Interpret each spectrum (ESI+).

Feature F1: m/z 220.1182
High, 40-100%: 120.081 [C8H10N+]
Mid, 10-40%: 124.076 [C7H10NO+ loss of C2H8O4] 103.051 95.049 [C6H7O+] 90.057
Low, 0-10%: 210.012 195.941 184.107 175.002 168.922 144.000 135.047 134.932 130.067 127.089 122.096 [C8H12N+ loss of CH6O5] 121.067 120.045 119.999 110.954 110.069 107.045 105.960 100.991 93.070 [C7H9+] 86.940 86.094 85.064 [C5H9O+]
Assignment: Ion formula C9H18NO5+; adduct and structure open. (p = 0.90). Eluted at 1.5 min.

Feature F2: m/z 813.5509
High, 40-100%: 371.259 [C24H35O3+] 353.248 [C24H33O2+]
Mid, 10-40%: 390.272 389.269 [C24H37O4+] 372.262 354.252 335.238 [C24H31O+] 271.170 [C18H23O2+] 245.154 [C16H21O2+]
Low, 0-10%: 355.254 336.242 317.227 [C24H29+] 297.183 272.174 253.158 [C18H21O+] 246.159 235.150
Assignment: Ion formula C48H77O10+; adduct and structure open. Class: Steroids and steroid derivatives. (p = 1.00). Eluted at 4.4 min.

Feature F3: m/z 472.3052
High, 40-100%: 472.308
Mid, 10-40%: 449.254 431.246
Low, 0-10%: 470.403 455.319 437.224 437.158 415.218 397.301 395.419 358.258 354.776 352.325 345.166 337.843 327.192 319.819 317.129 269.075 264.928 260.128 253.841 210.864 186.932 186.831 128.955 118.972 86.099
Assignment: Unknown. Eluted at 5.1 min.

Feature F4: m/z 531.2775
High, 40-100%: 361.173 343.161 [C14H23N4O6+] 272.126 230.115 171.077 86.059 [C4H8NO+]
Mid, 10-40%: 362.173 344.168 [C11H26N3O9+] 248.126 244.130 191.103 173.092 [C7H13N2O3+] 172.079 159.076 [C6H11N2O3+] 155.081 [C7H11N2O2+] 143.118 [C7H15N2O+] 143.081 [C6H11N2O2+] 127.087 [C6H11N2O+] 86.097 [C5H12N+]
Low, 0-10%: 345.163 254.118 [C16H16NO2+] 228.097 [C9H14N3O4+] 226.119 [C10H16N3O3+] 189.089 [C8H9N6+] 187.109 156.076 [C6H10N3O2+] 136.074 84.080 [C5H10N+]
Assignment: Likely formula C22H38N6O9 ([M+H]+, ion C22H39N6O9+). Class: Carboxylic acids and derivatives. (p = 0.94). Eluted at 2.3 min.

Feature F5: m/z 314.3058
High, 40-100%: 314.307 [precursor] 296.294 [C19H38NO+ loss of H2O] 284.295 [C18H38NO+ loss of CH2O] 268.300 [C18H38N+ loss of CH2O2]
Mid, 10-40%: 297.298 285.299 266.285 [C18H36N+ loss of CH4O2]
Low, 0-10%: 286.302 278.284 [C19H36N+ loss of 2 H2O] 269.302 267.279 255.286 254.286 249.256 149.133 137.130 125.132 123.116 109.102 97.099 95.085 93.068 86.061 [C4H8NO+] 83.086 83.048 82.063 81.069
Assignment: Ion formula C19H40NO2+; adduct and structure open. (p = 1.00). Eluted at 5.9 min.
Structure candidates for C19H39NO2 [M+H]+, most likely first: 2-amino-1-hydroxynonadecan-3-one, CCCCCCCCCCCCCCCCC(=O)C(N)CO, p=0.20 | none of these, p=0.80

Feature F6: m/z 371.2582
High, 40-100%: 353.249 [C24H33O2+ loss of H2O] 197.133 [C15H17+]
Mid, 10-40%: 371.262 354.253 336.236 335.238 [C24H31O+ loss of 2 H2O] 317.227 [C24H29+ loss of 3 H2O] 307.242 [C23H31+ loss of CH2O2 + H2O] 299.201 [C20H27O2+ loss of C4H8O] 253.196 [C19H25+] 227.143 [C16H19O+] 223.150 211.149 209.136 199.147 [C15H19+] 183.118 171.117 [C13H15+] 169.101 [C13H13+] 159.117 [C12H15+] 157.101 [C12H13+] 147.118 145.100 [C11H13+] 143.085 [C11H11+] 133.101 [C10H13+] 131.086 [C10H11+] 119.085 [C9H11+] 93.069 [C7H9+] 81.069 [C6H9+]
Assignment: Ion formula C24H35O3+; adduct and structure open. Class: Steroids and steroid derivatives. (p = 1.00). Eluted at 4.4 min.

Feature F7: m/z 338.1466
High, 40-100%: 136.062 [C5H6N5+]
Mid, 10-40%: 203.092 137.064
Low, 0-10%: 313.101 294.144 291.214 284.106 267.101 261.171 245.037 231.110 229.165 195.150 191.031 181.135 181.100 162.070 161.105 159.082 144.076 134.098 132.105 120.081 [C8H10N+] 116.072 102.059 97.028 [C5H5O2+] 86.097 [C5H12N+] 84.043
Assignment: Likely formula C14H19N5O5 ([M+H]+, ion C14H20N5O5+). Class: Purine nucleosides. (p = 0.95). Eluted at 2.6 min.
Structure candidates for C14H19N5O5 [M+H]+, most likely first: CCCC(=O)OCC1OC(n2cnc3c(N)ncnc32)C(O)C1O, p=0.14 | CCCC(=O)OC1C(O)C(CO)OC1n1cnc2c(N)ncnc21, p=0.11 | CCOC(=O)CCC1OC(n2cnc3c(N)ncnc32)C(O)C1O, p=0.06 | CC(C)C(=O)OC1C(CO)OC(n2cnc3c(N)ncnc32)C1O, p=0.04 | none of these, p=0.65

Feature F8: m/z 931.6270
High, 40-100%: 466.313 430.297 412.284 [C26H38NO3+]
Mid, 10-40%: 911.878 602.748 578.199 568.235 [C27H38NO12+] 526.247 467.314 457.774 449.310 [C23H45O8+] 448.325 [C23H46NO7+] 431.303 413.279 [C25H37N2O3+] 383.170 [C19H27O8+] 373.707 338.264 337.250 [C24H33O+] 327.089 [C21H13NO3+•] 231.124 [C14H17NO2+•] 217.134 [C13H17N2O+] 159.113 [C7H15N2O2+] 82.936
Low, 0-10%: 827.468 499.259 [C31H35N2O4+] 287.133 [C10H23O9+] 232.121 229.120
Assignment: Ion formula C52H87N2O12+; adduct and structure open. (p = 0.97). Eluted at 4.3 min.

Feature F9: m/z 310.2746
High, 40-100%: 292.263 [C19H34NO+ loss of H2O]
Mid, 10-40%: 293.267 110.060 [C6H8NO+]
Low, 0-10%: 308.263 294.213 293.967 281.853 274.254 264.289 258.866 256.024 250.216 236.884 222.219 221.887 220.215 169.086 166.895 154.983 152.106 126.096 113.942 111.072 109.096 109.028 [C6H5O2+] 98.053 95.087 81.068
Assignment: Ion formula C19H36NO2+; adduct and structure open. (p = 1.00). Eluted at 6.7 min.

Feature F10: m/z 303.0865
High, 40-100%: 177.055 [C10H9O3+] 153.018 [C7H5O4+]
Mid, 10-40%: 303.090
Low, 0-10%: 261.082 244.067 242.116 241.110 220.902 213.166 203.988 186.926 180.054 172.134 169.072 162.025 157.018 152.993 146.063 145.062 145.024 144.078 140.144 140.070 136.933 131.000 120.081 112.075 86.095
Assignment: Ion formula C16H15O6+; adduct and structure open. May be an in-source fragment. (p = 1.00). Eluted at 2.9 min.

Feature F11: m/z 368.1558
High, 40-100%: 152.056 [C5H6N5O+]
Mid, 10-40%: 217.107 153.061
Low, 0-10%: 274.983 274.033 261.077 215.182 153.043 135.029 110.035 103.075 [C5H11O2+] 80.049
Assignment: Likely formula C15H21N5O6 ([M+H]+, ion C15H22N5O6+). Class: Purine nucleosides. (p = 0.95). Eluted at 2.8 min.
Structure candidates for C15H21N5O6 [M+H]+, most likely first: CC(C)CC(=O)Nc1nc2c(ncn2C2OC(CO)C(O)C2O)c(=O)[nH]1 (in silico), p=0.13 | CCC(C)C(=O)Nc1nc2c(ncn2C2OC(CO)C(O)C2O)c(=O)[nH]1 (in silico), p=0.06 | CCCCC(=O)Nc1nc2c(ncn2C2OC(CO)C(O)C2O)c(=O)[nH]1 (in silico), p=0.04 | none of these, p=0.77

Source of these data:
Source given for the study: multiple bacteria species
Acquired on: maXis
Material: bacterial culture
Medium: fecal culture medium with bile salts
Time: 72 h anaerobic incubation
Strain: Clostridiales bacterium 4_1_37FAA
Method: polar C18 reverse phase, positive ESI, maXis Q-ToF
Extract: methanol
Title: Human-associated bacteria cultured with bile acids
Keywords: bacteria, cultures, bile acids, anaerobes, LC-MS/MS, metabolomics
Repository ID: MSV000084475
